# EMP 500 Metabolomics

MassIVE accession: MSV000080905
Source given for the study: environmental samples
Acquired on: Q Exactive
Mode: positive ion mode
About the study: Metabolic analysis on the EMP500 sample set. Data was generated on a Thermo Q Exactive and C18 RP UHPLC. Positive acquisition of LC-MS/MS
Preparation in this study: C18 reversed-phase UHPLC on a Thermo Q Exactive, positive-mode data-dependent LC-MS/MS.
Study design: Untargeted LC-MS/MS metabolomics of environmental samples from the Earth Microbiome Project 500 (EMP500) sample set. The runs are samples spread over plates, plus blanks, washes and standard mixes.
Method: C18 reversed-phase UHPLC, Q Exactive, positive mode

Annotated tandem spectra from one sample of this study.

{"spectrum": 1, "pepmass": 297.0834, "charge": "1+", "retentionTimeS": 17, "mz_array": [94.0651,104.1069,116.0470,118.0862,160.0369,160.0967,160.1331,179.0047], "intensity_array": [4,12,57,5,100,9,4,15], "ion": ["C6H8N+","","C6H7NNa+","","C7H7NNaO2+","","",""]}
ID: Ion formula C14H14N2NaO4+; adduct and structure open. Confidence 0.99.

{"spectrum": 2, "pepmass": 258.1096, "charge": "1+", "retentionTimeS": 19, "mz_array": [86.0965,104.1070,124.9998,184.0733,258.1099], "intensity_array": [9,100,11,7,16], "ion": ["C5H12N+","C5H14NO+","C2H6O4P+","C5H15NO4P+ loss of C3H6O2","precursor"]}
ID: Neutral formula C8H20NO6P ([M+H]+); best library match Glycero-3-phosphocholine, SMILES C[N+](C)(C)CCOP(=O)([O-])OCC(O)CO.

{"spectrum": 3, "pepmass": 311.1227, "charge": "1+", "retentionTimeS": 22, "mz_array": [70.0654,84.0445,98.0600,116.0706,119.0491,126.0549,136.0757,148.0604,195.1127,213.1234,214.1268,311.1231], "intensity_array": [50,4,11,14,6,13,100,8,8,54,11,6], "ion": ["C4H8N+","C4H6NO+","C5H8NO+","C5H10NO2+","C8H7O+","C6H8NO2+","C8H10NO+","C5H10NO4+","C10H15N2O2+","C10H17N2O3+ loss of C4H2O3","","precursor"]}
ID: Likely formula C14H18N2O6 ([M+H]+, ion C14H19N2O6+). Confidence 0.97.
Possible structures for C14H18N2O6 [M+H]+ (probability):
  0.49 tyrosylglutamic acid, NC(Cc1ccc(O)cc1)C(=O)NC(CCC(=O)O)C(=O)O
  0.51 not listed

{"spectrum": 4, "pepmass": 334.1602, "charge": "1+", "retentionTimeS": 24, "mz_array": [72.0810,86.0965,88.0393,90.0549,114.0549,141.1022,156.1020,173.1284,183.1127,187.1077,187.1439,201.1233,202.1267,229.1182], "intensity_array": [8,51,7,9,10,9,10,25,6,13,6,100,5,10], "ion": ["C4H10N+","C5H12N+","C3H6NO2+","C3H8NO2+","C5H8NO2+","C7H13N2O+","C8H14NO2+","C8H17N2O2+","C9H15N2O2+","C8H15N2O3+","C9H19N2O2+","C9H17N2O3+","","C10H17N2O4+"]}
ID: Likely formula C13H23N3O7 ([M+H]+, ion C13H24N3O7+). Confidence 0.96.

{"spectrum": 5, "pepmass": 239.1026, "charge": "1+", "retentionTimeS": 25, "mz_array": [86.0965,119.0491,123.0440,136.0757,137.0791,147.0441,165.0547,182.0812,193.0971,239.1033], "intensity_array": [11,5,7,100,4,6,48,57,29,5], "ion": ["C5H12N+","C8H7O+","C7H7O2+","C8H10NO+ tyrosine immonium","","C9H7O2+ loss of C2H8N2O2","C9H9O3+ (piece *C(Cc1ccc(O)cc1)C(=O)O)","C9H12NO3+ (piece *NC(Cc1ccc(O)cc1)C(=O)O)","C10H13N2O2+ loss of CH2O2","precursor"]}
ID: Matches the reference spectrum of Gly-Tyr. Formula C11H14N2O4, ion [M+H]+, structure c1cc(CC(NC(=O)CN)C(=O)O)ccc1O.

{"spectrum": 6, "pepmass": 384.1884, "charge": "1+", "retentionTimeS": 27, "mz_array": [58.0656,70.0654,110.0713,120.0808,136.0757,156.0768,166.0862,213.1233,225.0984,235.0826,236.0663,253.0930,269.1604,384.1869], "intensity_array": [17,24,100,30,29,22,26,15,29,17,25,94,15,30], "ion": ["C3H8N+","C4H8N+","C5H8N3+","C8H10N+","C8H10NO+","C6H10N3O2+","C9H12NO2+","C10H17N2O3+","C9H13N4O3+","C10H11N4O3+","C10H10N3O4+","C10H13N4O4+","C12H21N4O3+","precursor"]}
ID: Likely formula C16H25N5O6 ([M+H]+, ion C16H26N5O6+). Class: Polypeptides. Confidence 0.96.

{"spectrum": 7, "pepmass": 260.1598, "charge": "1+", "retentionTimeS": 28, "mz_array": [72.0810,75.0555,84.0444,84.0808,86.0964,130.0862,132.1018,143.1178,157.1335,171.1127,185.1283,197.1283,242.1497,243.1334], "intensity_array": [20,10,14,8,95,10,8,100,43,19,8,12,12,7], "ion": ["C4H10N+","C2H7N2O+","C4H6NO+","C5H10N+","C5H12N+","C6H12NO2+","C6H14NO2+","C7H15N2O+","C8H17N2O+","C8H15N2O2+ loss of C3H7NO2","","C10H17N2O2+ loss of CH5NO2","C11H20N3O3+ loss of H2O","C11H19N2O4+ loss of NH3"]}
ID: Level 3: related to the [M+H]+ ion of Gly-Ile, CCC(C)C(NC(=O)CN)C(=O)O, with +C3H5NO (+71.0371 Da). Formula C11H21N3O4, [M+H]+. Treat the relationship as a lead only.

{"spectrum": 8, "pepmass": 463.2020, "charge": "1+", "retentionTimeS": 32, "mz_array": [72.0810,84.0808,86.0965,88.0393,102.0549,129.1022,181.0606,185.0556,199.0712,201.1233,217.0820,219.1340,245.0766], "intensity_array": [4,9,100,4,5,5,4,4,4,6,14,5,14], "ion": ["C4H10N+","C5H10N+","C5H12N+","C3H6NO2+","C4H8NO2+","C6H13N2O+","C8H9N2O3+","C7H9N2O4+","C8H11N2O4+","C9H17N2O3+","C8H13N2O5+","C9H19N2O4+","C9H13N2O6+"]}
ID: Ion formula C18H31N4O10+; adduct and structure open. Confidence 0.99.

{"spectrum": 9, "pepmass": 504.2291, "charge": "1+", "retentionTimeS": 35, "mz_array": [84.0445,84.0809,86.0965,102.0550,116.0706,129.0658,129.1022,130.0499,133.0608,147.0764,217.0818,244.0926,245.0764,261.1440], "intensity_array": [23,22,100,19,14,13,22,13,13,25,17,21,25,13], "ion": ["C4H6NO+","C5H10N+","C5H12N+","C4H8NO2+","C5H10NO2+","C5H9N2O2+","C6H13N2O+","C5H8NO3+","C4H9N2O3+","C5H11N2O3+","C8H13N2O5+","C9H14N3O5+","C9H13N2O6+","C11H21N2O5+"]}
ID: Likely formula C20H33N5O10 ([M+H]+, ion C20H34N5O10+). Confidence 0.97.

{"spectrum": 10, "pepmass": 338.1341, "charge": "1+", "retentionTimeS": 37, "mz_array": [70.0654,72.0810,84.0445,84.0809,86.0965,88.0393,120.0808,129.1022,136.0756,175.0866,177.1022,178.1058,205.0971,235.1076], "intensity_array": [6,9,5,5,12,5,100,14,5,6,83,4,10,24], "ion": ["C4H8N+","C4H10N+","C4H6NO+","C5H10N+","C5H12N+","C3H6NO2+","C8H10N+","C6H13N2O+","C8H10NO+","C10H11N2O+","C10H13N2O+","","C11H13N2O2+","C12H15N2O3+"]}
ID: Likely formula C15H19N3O6 ([M+H]+, ion C15H20N3O6+). Confidence 0.96.
Possible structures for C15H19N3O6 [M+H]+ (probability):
  0.49 Gly-Phe-Asp, NCC(=O)NC(Cc1ccccc1)C(=O)NC(CC(=O)O)C(=O)O
  0.51 not listed

{"spectrum": 11, "pepmass": 447.2078, "charge": "1+", "retentionTimeS": 40, "mz_array": [72.0810,84.0444,86.0964,102.0549,148.0604,159.0765,187.0714,187.1074,189.1232,201.1232,215.1029,229.1183,245.0762,261.1441], "intensity_array": [30,11,100,11,10,6,10,9,7,10,6,5,7,8], "ion": ["C4H10N+","C4H6NO+","C5H12N+","C4H8NO2+","C5H10NO4+","C6H11N2O3+","C7H11N2O4+","C8H15N2O3+","C8H17N2O3+","C9H17N2O3+","C9H15N2O4+","C10H17N2O4+","C9H13N2O6+","C11H21N2O5+"]}
ID: Likely formula C18H30N4O9 ([M+H]+, ion C18H31N4O9+). Confidence 0.90.

{"spectrum": 12, "pepmass": 280.1284, "charge": "1+", "retentionTimeS": 43, "mz_array": [70.0654,72.0810,84.0808,86.0965,88.0393,104.0527,116.0705,120.0807,136.0756,166.0862,175.0864,177.1022,200.0704,205.0971], "intensity_array": [8,7,5,7,8,6,13,100,10,19,7,58,8,6], "ion": ["C4H8N+","C4H10N+","C5H10N+","C5H12N+","C3H6NO2+","","C5H10NO2+","C8H10N+","C8H10NO+","C9H12NO2+","C10H11N2O+","C10H13N2O+","C12H10NO2+ loss of CH8N2O2","C11H13N2O2+ loss of C2H5NO2"]}
ID: Likely formula C13H17N3O4 ([M+H]+, ion C13H18N3O4+). Class: Carboxylic acids and derivatives. Confidence 0.95.
Possible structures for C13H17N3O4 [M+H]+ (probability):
  0.16 Gly-Phe-Gly, NCC(=O)NC(Cc1ccccc1)C(=O)NCC(=O)O
  0.07 Gly-Gly-Phe, NCC(=O)NCC(=O)NC(Cc1ccccc1)C(=O)O
  0.06 Phe-Gly-Gly, NC(Cc1ccccc1)C(=O)NCC(=O)NCC(=O)O
  0.71 not listed

{"spectrum": 13, "pepmass": 505.2124, "charge": "1+", "retentionTimeS": 45, "mz_array": [70.0654,72.0810,84.0445,86.0965,88.0392,102.0549,116.0705,148.0604,181.0607,199.0711,217.0820,245.0765,261.1441,358.1605], "intensity_array": [7,8,11,100,6,14,13,23,12,9,38,57,32,6], "ion": ["C4H8N+","C4H10N+","C4H6NO+","C5H12N+","C3H6NO2+","C4H8NO2+","C5H10NO2+","C5H10NO4+","C8H9N2O3+","C8H11N2O4+","C8H13N2O5+","C9H13N2O6+","C11H21N2O5+","C15H24N3O7+"]}
ID: Likely formula C20H32N4O11 ([M+H]+, ion C20H33N4O11+). Confidence 0.97.
Possible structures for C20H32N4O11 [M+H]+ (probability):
  0.16 CC(C)CC(NC(=O)C(CCC(=O)O)NC(=O)C(N)CC(=O)O)C(=O)NC(CCC(=O)O)C(=O)O (in silico)
  0.03 CCC(C)C(NC(=O)C(CCC(=O)O)NC(=O)C(N)CC(=O)O)C(=O)NC(CCC(=O)O)C(=O)O (in silico)
  0.81 not listed

{"spectrum": 14, "pepmass": 669.3193, "charge": "1+", "retentionTimeS": 45, "mz_array": [72.0810,84.0444,86.0965,102.0549,110.0713,130.0497,145.0604,156.0768,173.0558,269.1604,284.0874,302.0974,401.1678,669.3193], "intensity_array": [13,6,12,26,41,7,6,100,25,17,6,38,11,14], "ion": ["C4H10N+","C4H6NO+","C5H12N+","C4H8NO2+","C5H8N3+","C5H8NO3+","C5H9N2O3+","C6H10N3O2+","C6H9N2O4+","","","","","precursor"]}
ID: Likely formula C28H44N8O11 ([M+H]+, ion C28H45N8O11+). Confidence 0.99.

{"spectrum": 15, "pepmass": 405.1978, "charge": "1+", "retentionTimeS": 46, "mz_array": [60.0448,72.0810,74.0602,84.0445,86.0965,102.0548,129.1022,132.1019,145.0607,189.1233,201.1229,215.1389,256.0923,274.0991], "intensity_array": [12,27,24,13,100,20,20,39,16,19,13,14,14,14], "ion": ["C2H6NO+","C4H10N+","C3H8NO+","C4H6NO+","C5H12N+","C4H8NO2+","C6H13N2O+","C6H14NO2+","C5H9N2O3+","C8H17N2O3+","C9H17N2O3+","C10H19N2O3+","C10H14N3O5+",""]}
ID: Likely formula C16H28N4O8 ([M+H]+, ion C16H29N4O8+). Confidence 0.94.

{"spectrum": 16, "pepmass": 367.1496, "charge": "1+", "retentionTimeS": 47, "mz_array": [70.0654,86.0965,110.0712,116.0706,120.0808,136.0757,138.0550,166.0862,187.1077,188.0705,191.1177,223.1079,229.0971,349.1396], "intensity_array": [25,24,76,72,100,22,76,25,22,40,22,40,46,23], "ion": ["C4H8N+","C5H12N+","","C5H10NO2+","C8H10N+","C8H10NO+","C7H8NO2+","C9H12NO2+","C8H15N2O3+","C11H10NO2+","C11H15N2O+","C11H15N2O3+","C13H13N2O2+","C17H21N2O6+ loss of H2O"]}
ID: Likely formula C17H22N2O7 ([M+H]+, ion C17H23N2O7+). Confidence 0.91.
Possible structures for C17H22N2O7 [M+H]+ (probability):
  0.09 1-beta-D-Glucopyranosyl-L-tryptophan, NC(Cc1cn(C2OC(CO)C(O)C(O)C2O)c2ccccc12)C(=O)O
  0.06 Tryptophan 2-C-mannoside, NC(Cc1c(C2OC(CO)C(O)C(O)C2O)[nH]c2ccccc12)C(=O)O
  0.85 not listed

{"spectrum": 17, "pepmass": 156.0767, "charge": "1+", "retentionTimeS": 47, "mz_array": [72.0810,95.0603,110.0713,156.0767], "intensity_array": [10,6,100,18], "ion": ["C4H10N+ loss of C2N2O2","C5H7N2+ loss of CH3NO2","C5H8N3+ loss of CH2O2","precursor"]}
ID: Ion formula C6H10N3O2+; adduct and structure open. Possibly formed in the source. Confidence 1.00.

{"spectrum": 18, "pepmass": 321.1104, "charge": "1+", "retentionTimeS": 47, "mz_array": [56.0499,61.0110,70.0654,72.0810,84.0444,86.0965,98.0600,102.0549,104.0528,130.0498,146.0633,147.0763,148.0604,174.0583], "intensity_array": [15,13,20,8,28,10,27,25,58,50,48,10,100,14], "ion": ["C3H6N+","C2H5S+","C4H8N+","C4H10N+","C4H6NO+","C5H12N+","C5H8NO+","C4H8NO2+","C4H10NS+","C5H8NO3+","C6H12NOS+","C5H11N2O3+","C5H10NO4+","C7H12NO2S+"]}
ID: Likely formula C12H20N2O6S ([M+H]+, ion C12H21N2O6S+). Class: Carboxylic acids and derivatives. Confidence 0.97.
Possible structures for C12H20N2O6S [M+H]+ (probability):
  0.23 CSCCC(NC(C)=O)C(=O)NC(CCC(=O)O)C(=O)O (in silico)
  0.77 not listed

{"spectrum": 19, "pepmass": 312.1905, "charge": "1+", "retentionTimeS": 51, "mz_array": [70.0654,72.0810,86.0965,104.0528,110.0712,116.0705,120.0807,136.0757,156.0768,169.1335,197.1284,213.1233,266.1859,312.1909], "intensity_array": [100,14,5,5,21,31,5,10,11,79,50,49,17,48], "ion": ["C4H8N+","C4H10N+","","","","C5H10NO2+","","","","C9H17N2O+","C10H17N2O2+","C10H17N2O3+ loss of C5H9NO","","precursor"]}
ID: [M+H]+ of C15H25N3O4. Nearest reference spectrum Val-pro-pro, CC(C)C(N)C(=O)N1CCCC1C(=O)N1CCCC1C(=O)O; the fit is partial, so an isomer is as likely.

{"spectrum": 20, "pepmass": 352.1495, "charge": "1+", "retentionTimeS": 52, "mz_array": [72.0810,84.0445,86.0965,88.0393,102.0549,120.0807,130.0499,136.0757,148.0604,175.0865,177.1022,205.0970,231.1127,235.1075], "intensity_array": [6,10,7,4,8,100,8,8,24,6,57,8,17,26], "ion": ["C4H10N+","C4H6NO+","C5H12N+","C3H6NO2+","C4H8NO2+","C8H10N+","C5H8NO3+","C8H10NO+","C5H10NO4+","C10H11N2O+","C10H13N2O+","C11H13N2O2+","C13H15N2O2+","C12H15N2O3+"]}
ID: Likely formula C16H21N3O6 ([M+H]+, ion C16H22N3O6+). Confidence 0.96.
Possible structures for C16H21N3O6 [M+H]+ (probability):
  0.05 Gly-Phe-Glu, NCC(=O)NC(Cc1ccccc1)C(=O)NC(CCC(=O)O)C(=O)O
  0.05 Phe-Gly-Glu, NC(Cc1ccccc1)C(=O)NCC(=O)NC(CCC(=O)O)C(=O)O
  0.90 not listed

{"spectrum": 21, "pepmass": 159.0915, "charge": "1+", "retentionTimeS": 53, "mz_array": [113.9637,117.0572,118.0651,130.0651,132.0808,133.0843,142.0651,159.0917], "intensity_array": [4,4,15,16,69,3,9,100], "ion": ["","","C8H8N+ loss of C2H3N","C9H8N+ loss of CH3N","C9H10N+ loss of HCN","","C10H8N+ loss of NH3","precursor"]}
ID: Likely formula C10H10N2 ([M+H]+, ion C10H11N2+). Confidence 0.80.
Possible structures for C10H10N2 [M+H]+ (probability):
  0.15 1,2,3,4-tetrahydropyrrolo[2,3-b]indole, c1ccc2c3c([nH]c2c1)NCC3
  0.85 not listed

{"spectrum": 22, "pepmass": 409.1868, "charge": "1+", "retentionTimeS": 54, "mz_array": [120.0807,146.0600,188.0705,189.0739,205.0971,235.1076], "intensity_array": [4,18,100,6,29,5], "ion": ["C8H10N+","C9H8NO+","C11H10NO2+","","C11H13N2O2+","C12H15N2O3+"]}
ID: Ion formula C22H25N4O4+; adduct and structure open. Confidence 0.99.
Possible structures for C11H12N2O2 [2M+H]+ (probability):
  0.30 Tryptophan, NC(Cc1c[nH]c2ccccc12)C(=O)O
  0.70 not listed

{"spectrum": 23, "pepmass": 263.1391, "charge": "1+", "retentionTimeS": 54, "mz_array": [70.0654,86.0965,150.0583,263.1389], "intensity_array": [100,48,6,16], "ion": ["C4H8N+","C5H12N+","","precursor"]}
ID: Ion formula C14H19N2O3+; adduct and structure open. Possibly formed in the source. Confidence 0.93.

{"spectrum": 24, "pepmass": 361.1964, "charge": "1+", "retentionTimeS": 54, "mz_array": [72.0810,74.0602,84.0444,86.0965,116.0705,132.1018,140.0705,164.1070,185.0918,199.1803,200.1280,218.1387,307.1644,325.1755], "intensity_array": [15,14,10,100,29,47,21,37,14,15,82,20,74,48], "ion": ["C4H10N+","C3H8NO+","C4H6NO+","C5H12N+","C5H10NO2+","C6H14NO2+","C7H10NO2+","C10H14NO+","C8H13N2O3+","C11H23N2O+","C10H18NO3+","C10H20NO4+","C16H23N2O4+ loss of 3 H2O","C16H25N2O5+ loss of 2 H2O"]}
ID: Likely formula C16H28N2O7 ([M+H]+, ion C16H29N2O7+). Confidence 0.86.

{"spectrum": 25, "pepmass": 446.2253, "charge": "1+", "retentionTimeS": 59, "mz_array": [70.0654,72.0810,84.0444,86.0965,102.0549,116.0705,129.1021,133.0606,147.0764,201.1233,215.1392,230.0770,243.1336,244.0925], "intensity_array": [21,100,20,92,18,30,19,17,17,27,23,20,17,20], "ion": ["C4H8N+","C4H10N+","C4H6NO+","C5H12N+","C4H8NO2+","C5H10NO2+","C6H13N2O+","C4H9N2O3+","C5H11N2O3+","C9H17N2O3+","C10H19N2O3+","C8H12N3O5+","C11H19N2O4+","C9H14N3O5+"]}
ID: Likely formula C18H31N5O8 ([M+H]+, ion C18H32N5O8+). Confidence 0.93.

{"spectrum": 26, "pepmass": 192.0686, "charge": "1+", "retentionTimeS": 60, "mz_array": [56.0499,61.0110,98.0600,102.0549,104.0528,133.0317,144.0655,146.0633,150.0583], "intensity_array": [32,20,60,8,100,32,83,18,48], "ion": ["C3H6N+","C2H5S+","C5H8NO+ loss of C2H6O2S","C4H8NO2+ loss of C3H6OS","C4H10NS+ loss of C3H4O3","C5H9O2S+ loss of C2H5NO","C6H10NO3+ loss of CH4S","C6H12NOS+ loss of CH2O2","C5H12NO2S+ loss of C2H2O"]}
ID: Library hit: N-acetyl-dl-methionine; C7H13NO3S; [M+H]+; C(CC(NC(C)=O)C(=O)O)SC. The isomer CCCC(=O)NC(CS)C(=O)O fits about as well.

{"spectrum": 27, "pepmass": 144.0655, "charge": "1+", "retentionTimeS": 62, "mz_array": [56.9652,68.0498,71.0494,84.0445,84.9597,98.0600,98.0964,99.0440,102.9702,120.9807,122.0192,127.0389,144.0655], "intensity_array": [4,5,6,5,70,100,4,21,17,9,19,5,70], "ion": ["","C4H6N+ loss of C2H4O3","C4H7O+ loss of C2H3NO2","C4H6NO+ loss of C2H4O2","","C5H8NO+ loss of CH2O2","","C5H7O2+ loss of CH3NO","","","","C6H7O3+ loss of NH3","precursor"]}
ID: Ion formula C6H10NO3+; adduct and structure open. Possibly formed in the source. Confidence 0.95.

{"spectrum": 28, "pepmass": 488.3078, "charge": "1+", "retentionTimeS": 64, "mz_array": [72.0810,84.0809,86.0965,116.0705,129.1022,130.0863,147.0764,147.1128,201.1233,215.1391,229.1184,229.1540,260.1972,488.3090], "intensity_array": [25,25,100,16,39,16,14,34,57,11,28,11,20,42], "ion": ["C4H10N+","C5H10N+","C5H12N+","C5H10NO2+","C6H13N2O+","C6H12NO2+","C5H11N2O3+","C6H15N2O2+","C9H17N2O3+","C10H19N2O3+","C10H17N2O4+","C11H21N2O3+","C12H26N3O3+","precursor"]}
ID: Likely formula C22H41N5O7 ([M+H]+, ion C22H42N5O7+). Class: Polypeptides. Confidence 0.97.

{"spectrum": 29, "pepmass": 516.3137, "charge": "1+", "retentionTimeS": 74, "mz_array": [70.0654,72.0810,86.0965,110.0713,116.0706,156.0768,156.1132,158.0924,175.1189,201.1232,229.1182,271.1761,401.2874,516.3138], "intensity_array": [37,12,88,9,16,11,16,12,45,43,15,15,13,100], "ion": ["C4H8N+","C4H10N+","C5H12N+","C5H8N3+","C5H10NO2+","C6H10N3O2+","C7H14N3O+","C6H12N3O2+","C6H15N4O2+","C9H17N2O3+","C10H17N2O4+","C12H23N4O3+","C18H37N6O4+","precursor"]}
ID: Likely formula C22H41N7O7 ([M+H]+, ion C22H42N7O7+). Class: Polypeptides. Confidence 0.94.
Possible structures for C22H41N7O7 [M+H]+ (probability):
  0.13 CCC(C)C(NC(=O)C(NC(=O)C(N)CCC(=O)O)C(C)C)C(=O)NC(CCCNC(=N)N)C(=O)O (in silico)
  0.87 not listed

{"spectrum": 30, "pepmass": 361.1966, "charge": "1+", "retentionTimeS": 76, "mz_array": [70.0654,86.0965,116.0705,164.1070,166.1226,182.1175,199.1804,200.1280,210.1124,218.1387,227.1753,307.1644,325.1754,343.1863], "intensity_array": [10,100,19,40,12,11,27,93,10,18,10,97,57,13], "ion": ["C4H8N+","C5H12N+","C5H10NO2+","C10H14NO+","C10H16NO+","C10H16NO2+","C11H23N2O+","C10H18NO3+","C11H16NO3+","C10H20NO4+","C12H23N2O2+","C16H23N2O4+ loss of 3 H2O","C16H25N2O5+ loss of 2 H2O","C16H27N2O6+ loss of H2O"]}
ID: Likely formula C16H28N2O7 ([M+H]+, ion C16H29N2O7+). Confidence 0.89.

{"spectrum": 31, "pepmass": 522.2189, "charge": "1+", "retentionTimeS": 78, "mz_array": [70.0653,72.0810,84.0444,86.0964,102.0549,116.0706,136.0757,159.0918,181.0607,199.0710,226.0822,244.0925,279.1335,407.1568], "intensity_array": [22,9,34,17,17,63,100,12,10,13,33,51,23,8], "ion": ["C4H8N+","C4H10N+","C4H6NO+","C5H12N+","C4H8NO2+","C5H10NO2+","C8H10NO+","C10H11N2+","C8H9N2O3+","C8H11N2O4+","C9H12N3O4+","C9H14N3O5+","C14H19N2O4+","C18H23N4O7+"]}
ID: Likely formula C23H31N5O9 ([M+H]+, ion C23H32N5O9+). Confidence 0.99.
Possible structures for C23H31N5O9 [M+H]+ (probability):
  0.22 NC(=O)CC(NC(=O)C(N)CCC(=O)O)C(=O)NC(Cc1ccc(O)cc1)C(=O)N1CCCC1C(=O)O (in silico)
  0.78 not listed

{"spectrum": 32, "pepmass": 341.2184, "charge": "1+", "retentionTimeS": 86, "mz_array": [70.0654,72.0810,84.0445,84.0808,86.0965,110.0713,116.0706,129.1021,156.0769,208.1447,226.1551,278.1859,323.2079,341.2185], "intensity_array": [48,17,13,39,28,17,27,23,10,12,25,12,24,100], "ion": ["C4H8N+","C4H10N+","C4H6NO+","C5H10N+","C5H12N+","C5H8N3+","C5H10NO2+","C6H13N2O+","C6H10N3O2+","C11H18N3O+","C11H20N3O2+","C15H24N3O2+ loss of CH5NO2","C16H27N4O3+ loss of H2O","precursor"]}
ID: Likely formula C16H28N4O4 ([M+H]+, ion C16H29N4O4+). Confidence 0.85.
Possible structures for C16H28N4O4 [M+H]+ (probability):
  0.39 Lys-Pro-Pro, NCCCCC(N)C(=O)N1CCCC1C(=O)N1CCCC1C(=O)O
  0.11 Pro-Lys-Pro, NCCCCC(NC(=O)C1CCCN1)C(=O)N1CCCC1C(=O)O
  0.50 not listed

{"spectrum": 33, "pepmass": 431.2141, "charge": "1+", "retentionTimeS": 93, "mz_array": [70.0654,72.0810,84.0808,86.0965,116.0705,129.1021,133.0607,157.1335,175.0712,185.1285,203.0662,229.1544,298.1378], "intensity_array": [13,13,6,100,32,8,5,5,5,4,6,4,5], "ion": ["C4H8N+","C4H10N+","C5H10N+","C5H12N+","C5H10NO2+","C6H13N2O+","C4H9N2O3+","C8H17N2O+","C6H11N2O4+","C9H17N2O2+","C7H11N2O5+","C11H21N2O3+",""]}
ID: Likely formula C18H30N4O8 ([M+H]+, ion C18H31N4O8+). Confidence 0.93.
Possible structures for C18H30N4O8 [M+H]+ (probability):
  0.05 CC(C)CC(NC(=O)C(CC(=O)O)NC(=O)C(N)CO)C(=O)N1CCCC1C(=O)O (in silico)
  0.04 CC(C)CC(NC(=O)C(CO)NC(=O)C(N)CC(=O)O)C(=O)N1CCCC1C(=O)O (in silico)
  0.04 CCC(C)C(NC(=O)C(CO)NC(=O)C(N)CC(=O)O)C(=O)N1CCCC1C(=O)O (in silico)
  0.03 CCC(C)C(NC(=O)C(CC(=O)O)NC(=O)C(N)CO)C(=O)N1CCCC1C(=O)O (in silico)
  0.84 not listed
